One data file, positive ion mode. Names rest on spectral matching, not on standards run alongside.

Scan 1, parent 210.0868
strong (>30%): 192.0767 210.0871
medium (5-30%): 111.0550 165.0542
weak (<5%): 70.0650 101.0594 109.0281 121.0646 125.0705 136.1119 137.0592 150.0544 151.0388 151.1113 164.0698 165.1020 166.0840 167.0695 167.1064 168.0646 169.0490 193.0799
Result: The ion is C9H12N3O3+. (p = 0.99). Elutes at 0.6 min.
Fragment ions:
- 70.0650: C4H8N+
- 111.0550: C5H7N2O+ (C4H5NO2 lost)
- 121.0646: C8H9O+ (CH3N3O2 lost)
- 151.0388: C8H7O3+ (CH5N3 lost)
- 168.0646: C8H10NO3+ (CH2N2 lost)
- 192.0767: C9H10N3O2+ (H2O lost)
- 210.0871: C9H12N3O3+ precursor

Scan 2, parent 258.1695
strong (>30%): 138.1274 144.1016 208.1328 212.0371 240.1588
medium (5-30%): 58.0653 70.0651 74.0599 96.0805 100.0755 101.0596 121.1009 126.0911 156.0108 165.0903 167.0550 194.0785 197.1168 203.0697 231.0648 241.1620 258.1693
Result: C13H24NO4+; most likely C13H23NO4 as [M+H]+. No structure assigned. (p = 0.84). Elutes at 0.6 min.
Fragment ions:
- 58.0653: C3H8N+
- 70.0651: C4H8N+
- 74.0599: C3H8NO+
- 96.0805: C6H10N+
- 100.0755: C5H10NO+
- 101.0596: C5H9O2+
- 121.1009: C9H13+
- 126.0911: C7H12NO+
- 138.1274: C9H16N+
- 144.1016: C7H14NO2+
- 165.0903: C10H13O2+ (C3H11NO2 lost)
- 197.1168: C11H17O3+ (C2H7NO lost)
- 208.1328: C12H18NO2+ (CH6O2 lost)
- 240.1588: C13H22NO3+ (H2O lost)
- 258.1693: C13H24NO4+ precursor

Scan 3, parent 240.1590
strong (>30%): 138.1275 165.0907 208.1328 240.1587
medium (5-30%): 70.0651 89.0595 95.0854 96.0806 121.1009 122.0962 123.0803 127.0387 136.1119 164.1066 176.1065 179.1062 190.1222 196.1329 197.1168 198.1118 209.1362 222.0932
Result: The ion is C13H22NO3+. (p = 0.99) Possibly an in-source product of scan 2. Elutes at 0.6 min.
Fragment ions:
- 70.0651: C4H8N+
- 95.0854: C7H11+
- 96.0806: C6H10N+
- 121.1009: C9H13+
- 122.0962: C8H12N+
- 123.0803: C8H11O+
- 127.0387: C6H7O3+
- 136.1119: C9H14N+
- 138.1275: C9H16N+
- 164.1066: C10H14NO+ (C3H8O2 lost)
- 165.0907: C10H13O2+ (C3H9NO lost)
- 176.1065: C11H14NO+ (C2H8O2 lost)
- 179.1062: C11H15O2+ (C2H7NO lost)
- 190.1222: C12H16NO+ (CH6O2 lost)
- 196.1329: C11H18NO2+ (C2H4O lost)
- 197.1168: C11H17O3+ (C2H5N lost)
- 198.1118: C10H16NO3+ (C3H6 lost)
- 208.1328: C12H18NO2+ (CH4O lost)
- 240.1587: C13H22NO3+ precursor

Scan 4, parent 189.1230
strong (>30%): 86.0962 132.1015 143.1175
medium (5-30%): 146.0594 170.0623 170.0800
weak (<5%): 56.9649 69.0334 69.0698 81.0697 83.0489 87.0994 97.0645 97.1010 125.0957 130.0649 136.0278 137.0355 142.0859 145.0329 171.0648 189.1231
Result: C8H17N2O3+; most likely C8H16N2O3 as [M+H]+. No structure assigned. Likely class: Carboxylic acids and derivatives. (p = 0.93). Elutes at 0.6 min.
Fragment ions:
- 81.0697: C6H9+
- 83.0489: C5H7O+
- 86.0962: C5H12N+
- 97.0645: C6H9O+ (C2H8N2O2 lost)
- 132.1015: C6H14NO2+ (C2H3NO lost)
- 143.1175: C7H15N2O+ (CH2O2 lost)
- 189.1231: C8H17N2O3+ precursor
Chance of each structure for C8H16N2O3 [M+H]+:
- Gly-Ile, CCC(C)C(NC(=O)CN)C(=O)O: 0.15
- Gly-Leu, CC(C)CC(NC(=O)CN)C(=O)O: 0.12
- not listed: 0.73

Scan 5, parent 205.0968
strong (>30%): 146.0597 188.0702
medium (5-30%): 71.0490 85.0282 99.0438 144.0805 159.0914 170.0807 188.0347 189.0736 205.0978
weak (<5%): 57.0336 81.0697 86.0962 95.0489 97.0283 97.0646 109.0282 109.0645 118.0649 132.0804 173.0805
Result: Level 3: C11H12N2O2 | [M+H]+ | Tryptophan or isomer | NC(Cc1c[nH]c2ccccc12)C(=O)O Alternative with the same formula: O=C(O)CNCc1c[nH]c2ccccc12. Elutes at 0.7 min.
Fragment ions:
- 118.0649: C8H8N+ (C3H5NO2 lost)
- 132.0804: C9H10N+ (C2H3NO2 lost)
- 144.0805: C10H10N+ (CH3NO2 lost)
- 146.0597: C9H8NO+ (C2H5NO lost)
- 159.0914: C10H11N2+ (CH2O2 lost)
- 188.0702: C11H10NO2+ (NH3 lost)
- 205.0978: C11H13N2O2+ precursor

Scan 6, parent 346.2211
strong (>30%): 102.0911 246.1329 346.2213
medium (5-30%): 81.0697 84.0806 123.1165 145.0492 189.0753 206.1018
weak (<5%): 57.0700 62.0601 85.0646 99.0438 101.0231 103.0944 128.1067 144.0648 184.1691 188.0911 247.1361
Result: C17H32NO6+; most likely C17H31NO6 as [M+H]+. No structure assigned. (p = 0.99). Elutes at 0.7 min.
Fragment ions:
- 62.0601: C2H8NO+
- 81.0697: C6H9+
- 84.0806: C5H10N+
- 85.0646: C5H9O+
- 101.0231: C4H5O3+
- 102.0911: C5H12NO+
- 123.1165: C9H15+
- 128.1067: C7H14NO+
- 145.0492: C6H9O4+
- 184.1691: C11H22NO+
- 188.0911: C8H14NO4+
- 189.0753: C8H13O5+
- 206.1018: C8H16NO5+
- 246.1329: C11H20NO5+
- 346.2213: C17H32NO6+ precursor
Chance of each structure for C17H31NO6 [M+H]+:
- CC1(C)CC(O)CC(C)(C)N1CCOC(=O)CCC(=O)OCCO (in silico): 0.16
- COC(=O)CC(OCCN1C(C)(C)CC(O)CC1(C)C)C(=O)OC: 0.03
- not listed: 0.81

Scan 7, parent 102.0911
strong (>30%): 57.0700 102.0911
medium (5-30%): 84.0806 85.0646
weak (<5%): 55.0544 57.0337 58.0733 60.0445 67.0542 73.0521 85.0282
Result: The ion is C5H12NO+. (p = 1.00). Elutes at 0.7 min.
Fragment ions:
- 57.0337: C3H5O+ (C2H7N lost)
- 57.0700: C4H9+ (CH3NO lost)
- 60.0445: C2H6NO+ (C3H6 lost)
- 67.0542: C5H7+ (H2O + NH3 lost)
- 84.0806: C5H10N+ (H2O lost)
- 85.0646: C5H9O+ (NH3 lost)
- 102.0911: C5H12NO+ precursor

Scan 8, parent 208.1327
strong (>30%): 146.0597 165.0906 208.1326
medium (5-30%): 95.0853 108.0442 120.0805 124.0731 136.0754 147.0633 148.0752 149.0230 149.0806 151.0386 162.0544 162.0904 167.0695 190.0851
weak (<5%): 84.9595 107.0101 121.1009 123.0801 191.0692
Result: The ion is C12H18NO2+. (p = 0.99). Elutes at 0.7 min.
Fragment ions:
- 95.0853: C7H11+
- 108.0442: C6H6NO+
- 120.0805: C8H10N+ (C4H8O2 lost)
- 121.1009: C9H13+ (C3H5NO2 lost)
- 123.0801: C8H11O+ (C4H7NO lost)
- 136.0754: C8H10NO+ (C4H8O lost)
- 146.0597: C9H8NO+ (C3H10O lost)
- 148.0752: C9H10NO+ (C3H8O lost)
- 162.0904: C10H12NO+ (C2H6O lost)
- 165.0906: C10H13O2+ (C2H5N lost)
- 208.1326: C12H18NO2+ precursor

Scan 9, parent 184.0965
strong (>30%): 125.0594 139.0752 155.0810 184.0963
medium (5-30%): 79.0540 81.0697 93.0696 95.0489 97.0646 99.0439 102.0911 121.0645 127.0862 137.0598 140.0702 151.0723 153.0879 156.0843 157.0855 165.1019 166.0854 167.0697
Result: The ion is C9H14NO3+. (p = 0.99). Elutes at 0.7 min.
Fragment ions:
- 79.0540: C6H7+
- 81.0697: C6H9+
- 93.0696: C7H9+ (C2H5NO3 lost)
- 95.0489: C6H7O+ (C3H7NO2 lost)
- 97.0646: C6H9O+ (C3H5NO2 lost)
- 99.0439: C5H7O2+ (C4H7NO lost)
- 102.0911: C5H12NO+ (C4H2O2 lost)
- 121.0645: C8H9O+ (CH5NO2 lost)
- 125.0594: C7H9O2+ (C2H5NO lost)
- 137.0598: C8H9O2+ (CH5NO lost)
- 139.0752: C8H11O2+ (CH3NO lost)
- 140.0702: C7H10NO2+ (C2H4O lost)
- 166.0854: C9H12NO2+ (H2O lost)
- 167.0697: C9H11O3+ (NH3 lost)
- 184.0963: C9H14NO3+ precursor

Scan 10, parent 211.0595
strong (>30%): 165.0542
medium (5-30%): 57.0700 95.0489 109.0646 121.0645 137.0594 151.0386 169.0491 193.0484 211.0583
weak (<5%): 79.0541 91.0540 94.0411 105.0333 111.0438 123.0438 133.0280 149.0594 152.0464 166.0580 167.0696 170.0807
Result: C10H11O5+; most likely C10H10O5 as [M+H]+. No structure assigned. (p = 0.87). Elutes at 0.8 min.
Fragment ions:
- 95.0489: C6H7O+
- 109.0646: C7H9O+
- 121.0645: C8H9O+ (C2H2O4 lost)
- 123.0438: C7H7O2+ (C3H4O3 lost)
- 133.0280: C8H5O2+ (C2H6O3 lost)
- 137.0594: C8H9O2+ (C2H2O3 lost)
- 151.0386: C8H7O3+ (C2H4O2 lost)
- 165.0542: C9H9O3+ (CH2O2 lost)
- 169.0491: C8H9O4+ (C2H2O lost)
- 193.0484: C10H9O4+ (H2O lost)
- 211.0583: C10H11O5+ precursor

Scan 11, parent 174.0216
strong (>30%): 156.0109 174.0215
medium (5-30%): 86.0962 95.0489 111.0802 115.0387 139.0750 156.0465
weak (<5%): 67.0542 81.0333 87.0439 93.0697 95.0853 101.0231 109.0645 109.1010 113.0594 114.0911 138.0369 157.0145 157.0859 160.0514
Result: C6H8NO3S+; most likely C6H7NO3S as [M+H]+. No structure assigned. (p = 0.92). Elutes at 0.8 min.
Fragment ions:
- 87.0439: C4H7O2+ (C2HNOS lost)
- 95.0489: C6H7O+ (HNO2S lost)
- 115.0387: C5H7O3+ (CHNS lost)
- 156.0109: C6H6NO2S+ (H2O lost)
- 174.0215: C6H8NO3S+ precursor

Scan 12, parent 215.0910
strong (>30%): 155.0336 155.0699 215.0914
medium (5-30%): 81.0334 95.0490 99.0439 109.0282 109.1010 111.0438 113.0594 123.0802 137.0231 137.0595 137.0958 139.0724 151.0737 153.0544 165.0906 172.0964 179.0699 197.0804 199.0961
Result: C10H15O5+; most likely C10H14O5 as [M+H]+. No structure assigned. (p = 0.90). Elutes at 0.8 min.
Fragment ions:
- 81.0334: C5H5O+
- 95.0490: C6H7O+
- 99.0439: C5H7O2+
- 109.0282: C6H5O2+
- 109.1010: C8H13+
- 111.0438: C6H7O2+
- 113.0594: C6H9O2+
- 123.0802: C8H11O+ (C2H4O4 lost)
- 137.0231: C7H5O3+ (C3H10O2 lost)
- 137.0595: C8H9O2+ (C2H6O3 lost)
- 137.0958: C9H13O+ (CH2O4 lost)
- 153.0544: C8H9O3+ (C2H6O2 lost)
- 155.0336: C7H7O4+ (C3H8O lost)
- 155.0699: C8H11O3+ (C2H4O2 lost)
- 179.0699: C10H11O3+ (2 H2O lost)
- 197.0804: C10H13O4+ (H2O lost)
- 215.0914: C10H15O5+ precursor

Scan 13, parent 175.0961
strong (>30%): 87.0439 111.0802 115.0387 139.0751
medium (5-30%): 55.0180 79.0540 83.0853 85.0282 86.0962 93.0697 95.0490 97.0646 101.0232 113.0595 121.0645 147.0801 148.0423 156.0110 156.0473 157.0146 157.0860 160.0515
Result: Ion C8H15O4+; neutral C8H14O4, RDBE 2; structure open. Elutes at 0.8 min.
Fragment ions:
- 55.0180: C3H3O+
- 79.0540: C6H7+ (C2H8O4 lost)
- 83.0853: C6H11+ (C2H4O4 lost)
- 85.0282: C4H5O2+ (C4H10O2 lost)
- 87.0439: C4H7O2+ (C4H8O2 lost)
- 93.0697: C7H9+ (CH6O4 lost)
- 95.0490: C6H7O+ (C2H8O3 lost)
- 97.0646: C6H9O+ (C2H6O3 lost)
- 101.0232: C4H5O3+ (C4H10O lost)
- 111.0802: C7H11O+ (CH2O2 + H2O lost)
- 113.0595: C6H9O2+ (C2H6O2 lost)
- 115.0387: C5H7O3+ (C3H8O lost)
- 121.0645: C8H9O+ (3 H2O lost)
- 139.0751: C8H11O2+ (2 H2O lost)
- 157.0860: C8H13O3+ (H2O lost)

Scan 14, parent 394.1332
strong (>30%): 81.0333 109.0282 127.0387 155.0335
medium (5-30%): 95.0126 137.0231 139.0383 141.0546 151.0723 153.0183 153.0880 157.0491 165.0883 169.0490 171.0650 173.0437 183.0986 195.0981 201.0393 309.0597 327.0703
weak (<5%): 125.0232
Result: C15H24NO11+; most likely C15H20O11 as [M+NH4]+. No structure assigned. (p = 0.96). Elutes at 0.8 min.
Fragment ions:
- 81.0333: C5H5O+
- 95.0126: C5H3O2+
- 109.0282: C6H5O2+
- 125.0232: C6H5O3+
- 127.0387: C6H7O3+
- 137.0231: C7H5O3+
- 139.0383: C7H7O3+
- 141.0546: C7H9O3+
- 153.0183: C7H5O4+
- 155.0335: C7H7O4+
- 157.0491: C7H9O4+
- 169.0490: C8H9O4+
- 171.0650: C8H11O4+
- 173.0437: C7H9O5+
- 201.0393: C8H9O6+
- 309.0597: C14H13O8+ (CH11NO3 lost)
- 327.0703: C14H15O9+ (CH9NO2 lost)

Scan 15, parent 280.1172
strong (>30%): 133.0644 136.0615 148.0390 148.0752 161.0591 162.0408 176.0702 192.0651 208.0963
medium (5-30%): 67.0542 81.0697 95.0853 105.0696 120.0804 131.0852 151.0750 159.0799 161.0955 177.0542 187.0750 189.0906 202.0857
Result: The ion is C14H18NO5+. (p = 0.99). Elutes at 0.8 min.
Fragment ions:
- 67.0542: C5H7+
- 81.0697: C6H9+
- 95.0853: C7H11+
- 105.0696: C8H9+
- 120.0804: C8H10N+
- 131.0852: C10H11+
- 133.0644: C9H9O+
- 148.0390: C8H6NO2+
- 148.0752: C9H10NO+
- 151.0750: C9H11O2+
- 159.0799: C11H11O+
- 161.0591: C10H9O2+
- 161.0955: C11H13O+
- 176.0702: C10H10NO2+
- 177.0542: C10H9O3+
- 187.0750: C12H11O2+ (C2H7NO3 lost)
- 189.0906: C12H13O2+ (C2H5NO3 lost)
- 192.0651: C10H10NO3+ (C4H8O2 lost)
- 202.0857: C12H12NO2+ (C2H6O3 lost)
- 208.0963: C11H14NO3+ (C3H4O2 lost)
Chance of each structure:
- C=C1C(O)C2(C(=O)N1OC)C(=CCC)C=CC(=O)C2O as [M+H]+: 0.32
- CCC=C1C=CC(=O)C(O)C12C(=O)N(OC)C1(C)OC21 as [M+H]+: 0.08
- CC=CC1C=CC(=O)C(O)C12C(=O)N(OC)C(C)(O)C2O as [M+H-H2O]+: 0.04
- not listed: 0.56

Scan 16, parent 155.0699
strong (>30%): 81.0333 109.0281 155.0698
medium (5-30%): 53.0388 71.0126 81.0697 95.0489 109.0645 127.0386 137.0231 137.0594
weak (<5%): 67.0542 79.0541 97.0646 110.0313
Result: The ion is C8H11O3+. (p = 0.99) Co-elutes with scan 12, which gives this ion as a fragment: possibly formed in the source. Elutes at 0.8 min.
Fragment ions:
- 53.0388: C4H5+
- 67.0542: C5H7+ (C3H4O3 lost)
- 71.0126: C3H3O2+ (C5H8O lost)
- 81.0333: C5H5O+ (C3H6O2 lost)
- 81.0697: C6H9+ (C2H2O3 lost)
- 95.0489: C6H7O+ (C2H4O2 lost)
- 109.0281: C6H5O2+ (C2H6O lost)
- 109.0645: C7H9O+ (CH2O2 lost)
- 127.0386: C6H7O3+ (C2H4 lost)
- 137.0594: C8H9O2+ (H2O lost)
- 155.0698: C8H11O3+ precursor

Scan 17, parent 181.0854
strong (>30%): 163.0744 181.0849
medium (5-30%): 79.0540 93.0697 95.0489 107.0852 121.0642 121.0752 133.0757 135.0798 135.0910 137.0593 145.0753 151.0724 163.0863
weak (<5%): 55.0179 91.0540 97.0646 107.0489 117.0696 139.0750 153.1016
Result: The ion is C10H13O3+. (p = 1.00). Elutes at 0.8 min.
Fragment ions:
- 55.0179: C3H3O+
- 79.0540: C6H7+
- 91.0540: C7H7+ (C3H6O3 lost)
- 93.0697: C7H9+ (C3H4O3 lost)
- 95.0489: C6H7O+ (C4H6O2 lost)
- 97.0646: C6H9O+ (C4H4O2 lost)
- 107.0489: C7H7O+ (C3H6O2 lost)
- 107.0852: C8H11+ (C2H2O3 lost)
- 117.0696: C9H9+ (CH2O2 + H2O lost)
- 121.0642: C8H9O+ (C2H4O2 lost)
- 135.0798: C9H11O+ (CH2O2 lost)
- 137.0593: C8H9O2+ (C2H4O lost)
- 139.0750: C8H11O2+ (C2H2O lost)
- 163.0744: C10H11O2+ (H2O lost)
- 181.0849: C10H13O3+ precursor

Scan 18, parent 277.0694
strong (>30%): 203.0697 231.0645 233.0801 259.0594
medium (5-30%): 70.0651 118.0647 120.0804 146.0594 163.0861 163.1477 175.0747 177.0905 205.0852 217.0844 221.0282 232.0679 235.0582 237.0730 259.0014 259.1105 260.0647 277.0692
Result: C14H13O6+; most likely C14H12O6 as [M+H]+. No structure assigned. (p = 0.91). Elutes at 0.9 min.
Fragment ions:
- 175.0747: C11H11O2+
- 177.0905: C11H13O2+ (C3O4 lost)
- 203.0697: C12H11O3+ (C2H2O3 lost)
- 205.0852: C12H13O3+ (C2O3 lost)
- 231.0645: C13H11O4+ (CH2O2 lost)
- 233.0801: C13H13O4+ (CO2 lost)
- 259.0594: C14H11O5+ (H2O lost)
- 277.0692: C14H13O6+ precursor

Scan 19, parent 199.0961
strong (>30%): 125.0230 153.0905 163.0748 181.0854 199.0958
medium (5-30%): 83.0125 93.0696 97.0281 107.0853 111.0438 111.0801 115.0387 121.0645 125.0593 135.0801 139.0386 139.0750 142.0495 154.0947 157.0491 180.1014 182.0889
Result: C10H15O4+; most likely C10H14O4 as [M+H]+. No structure assigned. (p = 0.96). Elutes at 0.9 min.
Fragment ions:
- 83.0125: C4H3O2+
- 93.0696: C7H9+
- 97.0281: C5H5O2+
- 107.0853: C8H11+ (C2H4O4 lost)
- 111.0438: C6H7O2+ (C4H8O2 lost)
- 111.0801: C7H11O+ (C3H4O3 lost)
- 115.0387: C5H7O3+ (C5H8O lost)
- 121.0645: C8H9O+ (C2H6O3 lost)
- 125.0230: C6H5O3+ (C4H10O lost)
- 125.0593: C7H9O2+ (C3H6O2 lost)
- 135.0801: C9H11O+ (CH2O2 + H2O lost)
- 139.0386: C7H7O3+ (C3H8O lost)
- 139.0750: C8H11O2+ (C2H4O2 lost)
- 153.0905: C9H13O2+ (CH2O2 lost)
- 157.0491: C7H9O4+ (C3H6 lost)
- 163.0748: C10H11O2+ (2 H2O lost)
- 181.0854: C10H13O3+ (H2O lost)
- 199.0958: C10H15O4+ precursor

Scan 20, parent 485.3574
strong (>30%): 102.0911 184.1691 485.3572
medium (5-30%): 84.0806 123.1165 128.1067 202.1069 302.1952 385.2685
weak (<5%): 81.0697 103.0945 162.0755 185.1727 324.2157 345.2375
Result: C26H49N2O6+; most likely C26H48N2O6 as [M+H]+. No structure assigned. (p = 0.98). Elutes at 0.9 min.
Fragment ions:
- 84.0806: C5H10N+
- 102.0911: C5H12NO+
- 123.1165: C9H15+
- 128.1067: C7H14NO+
- 184.1691: C11H22NO+
- 202.1069: C9H16NO4+
- 302.1952: C15H28NO5+
- 385.2685: C20H37N2O5+
- 485.3572: C26H49N2O6+ precursor
Chance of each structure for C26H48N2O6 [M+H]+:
- CC1(C)CC(OC(=O)CCC(=O)OC2CC(C)(C)N(CCO)C(C)(C)C2)CC(C)(C)N1CCO: 0.49
- CCON1C(C)(C)CC(OC(=O)CCC(=O)OC2CC(C)(C)N(OCC)C(C)(C)C2)CC1(C)C: 0.05
- not listed: 0.46

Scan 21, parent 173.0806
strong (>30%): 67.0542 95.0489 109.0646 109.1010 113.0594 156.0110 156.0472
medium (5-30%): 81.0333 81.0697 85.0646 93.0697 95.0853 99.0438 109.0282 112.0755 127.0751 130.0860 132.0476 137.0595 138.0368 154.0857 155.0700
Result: Formula only (level 4): ion C8H13O4+; adduct uncertain. Elutes at 0.9 min.
Fragment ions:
- 67.0542: C5H7+
- 81.0333: C5H5O+ (C3H8O3 lost)
- 81.0697: C6H9+ (C2H4O4 lost)
- 85.0646: C5H9O+ (C3H4O3 lost)
- 93.0697: C7H9+ (CH4O4 lost)
- 95.0489: C6H7O+ (C2H6O3 lost)
- 95.0853: C7H11+ (CH2O4 lost)
- 99.0438: C5H7O2+ (C3H6O2 lost)
- 109.0282: C6H5O2+ (C2H8O2 lost)
- 109.0646: C7H9O+ (CH2O2 + H2O lost)
- 113.0594: C6H9O2+ (C2H4O2 lost)
- 127.0751: C7H11O2+ (CH2O2 lost)
- 137.0595: C8H9O2+ (2 H2O lost)
- 155.0700: C8H11O3+ (H2O lost)

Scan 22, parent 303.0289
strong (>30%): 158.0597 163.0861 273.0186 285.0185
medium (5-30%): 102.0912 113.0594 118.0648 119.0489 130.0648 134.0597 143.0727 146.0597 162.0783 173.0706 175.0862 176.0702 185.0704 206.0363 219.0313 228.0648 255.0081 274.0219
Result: C12H13Cl2N2O3+; most likely C12H12Cl2N2O3 as [M+H]+. No structure assigned. (p = 0.92). Elutes at 0.9 min.
Fragment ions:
- 113.0594: C6H9O2+
- 118.0648: C8H8N+
- 119.0489: C8H7O+
- 130.0648: C9H8N+
- 134.0597: C8H8NO+
- 146.0597: C9H8NO+
- 158.0597: C10H8NO+
- 162.0783: C9H10N2O+•
- 163.0861: C9H11N2O+
- 173.0706: C10H9N2O+
- 175.0862: C10H11N2O+
- 176.0702: C10H10NO2+
- 185.0704: C11H9N2O+
- 206.0363: C11H9ClNO+ (CH4ClNO2 lost)
- 219.0313: C11H8ClN2O+ (CH5ClO2 lost)
- 228.0648: C10H13ClN2O2+•
- 255.0081: C11H9Cl2N2O+ (CH4O2 lost)
- 273.0186: C11H11Cl2N2O2+ (CH2O lost)
- 285.0185: C12H11Cl2N2O2+ (H2O lost)

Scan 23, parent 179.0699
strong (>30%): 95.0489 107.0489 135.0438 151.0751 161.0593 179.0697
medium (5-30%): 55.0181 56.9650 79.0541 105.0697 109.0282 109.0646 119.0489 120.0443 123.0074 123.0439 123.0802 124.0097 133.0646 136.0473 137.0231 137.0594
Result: The ion is C10H11O3+. (p = 1.00). Elutes at 0.9 min.
Fragment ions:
- 55.0181: C3H3O+
- 79.0541: C6H7+
- 95.0489: C6H7O+ (C4H4O2 lost)
- 105.0697: C8H9+ (C2H2O3 lost)
- 107.0489: C7H7O+ (C3H4O2 lost)
- 109.0282: C6H5O2+ (C4H6O lost)
- 109.0646: C7H9O+ (C3H2O2 lost)
- 119.0489: C8H7O+ (C2H4O2 lost)
- 123.0439: C7H7O2+ (C3H4O lost)
- 123.0802: C8H11O+ (C2O2 lost)
- 133.0646: C9H9O+ (CH2O2 lost)
- 135.0438: C8H7O2+ (C2H4O lost)
- 137.0231: C7H5O3+ (C3H6 lost)
- 137.0594: C8H9O2+ (C2H2O lost)
- 151.0751: C9H11O2+ (CO lost)
- 161.0593: C10H9O2+ (H2O lost)
- 179.0697: C10H11O3+ precursor

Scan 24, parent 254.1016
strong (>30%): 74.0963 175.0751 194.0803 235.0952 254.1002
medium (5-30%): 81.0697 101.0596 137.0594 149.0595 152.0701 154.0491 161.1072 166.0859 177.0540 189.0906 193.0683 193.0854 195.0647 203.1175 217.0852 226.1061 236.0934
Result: The ion is C12H16NO5+. (p = 0.99). Elutes at 0.9 min.
Fragment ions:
- 74.0963: C4H12N+
- 81.0697: C6H9+
- 101.0596: C5H9O2+
- 137.0594: C8H9O2+
- 149.0595: C9H9O2+
- 152.0701: C8H10NO2+
- 154.0491: C7H8NO3+
- 166.0859: C9H12NO2+ (C3H4O3 lost)
- 175.0751: C11H11O2+ (CH5NO3 lost)
- 177.0540: C10H9O3+ (C2H7NO2 lost)
- 193.0854: C11H13O3+ (CH3NO2 lost)
- 194.0803: C10H12NO3+ (C2H4O2 lost)
- 195.0647: C10H11O4+ (C2H5NO lost)
- 226.1061: C11H16NO4+ (CO lost)
- 254.1002: C12H16NO5+ precursor

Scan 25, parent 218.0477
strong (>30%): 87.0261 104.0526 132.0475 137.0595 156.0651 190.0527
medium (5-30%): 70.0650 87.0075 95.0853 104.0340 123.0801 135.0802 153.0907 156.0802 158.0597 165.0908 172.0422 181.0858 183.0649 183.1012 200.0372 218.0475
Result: C8H12NO4S+; most likely C8H11NO4S as [M+H]+. No structure assigned. (p = 0.72). Elutes at 1.0 min.
Fragment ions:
- 70.0650: C4H8N+
- 87.0075: C3H3O3+
- 87.0261: C4H7S+
- 95.0853: C7H11+
- 104.0340: C3H6NO3+
- 104.0526: C4H10NS+
- 123.0801: C8H11O+ (HNO3S lost)
- 132.0475: C5H10NOS+ (C3H2O3 lost)
- 137.0595: C8H9O2+ (H3NO2S lost)
- 156.0651: C7H10NO3+ (CH2OS lost)
- 172.0422: C7H10NO2S+ (CH2O2 lost)
- 190.0527: C7H12NO3S+ (CO lost)
- 200.0372: C8H10NO3S+ (H2O lost)
- 218.0475: C8H12NO4S+ precursor

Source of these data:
MS platform: Q Exactive
Method: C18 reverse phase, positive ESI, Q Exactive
Run type: pooled QC
Data set: Chemical and Genetic Fungal Diversity
Tags: LCMS, ALTERNARIA
MassIVE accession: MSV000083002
